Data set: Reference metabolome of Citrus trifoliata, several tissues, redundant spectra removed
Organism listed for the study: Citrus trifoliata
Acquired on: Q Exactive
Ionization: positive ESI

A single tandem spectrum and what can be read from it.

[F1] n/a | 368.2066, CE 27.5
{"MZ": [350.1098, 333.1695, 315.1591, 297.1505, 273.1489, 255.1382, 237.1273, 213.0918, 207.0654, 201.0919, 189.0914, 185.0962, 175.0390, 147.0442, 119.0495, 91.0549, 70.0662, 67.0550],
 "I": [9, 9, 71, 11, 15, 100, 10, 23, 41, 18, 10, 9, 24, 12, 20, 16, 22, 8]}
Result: The ion is C19H30NO6+. Confidence 0.99.
Peak formulas, by exact mass: 67.0550: C5H7+ | 91.0549: C7H7+ | 119.0495: C8H7O+ | 147.0442: C9H7O2+ | 175.0390: C10H7O3+ | 185.0962: C13H13O+ | 189.0914: C12H13O2+ | 201.0919: C13H13O2+ | 207.0654: C11H11O4+ | 237.1273: C17H17O+ | 255.1382: C17H19O2+ | 273.1489: C17H21O3+ loss of C2H9NO3 | 315.1591: C19H23O4+ loss of 2 H2O + NH3 | 333.1695: C19H25O5+ loss of H2O + NH3
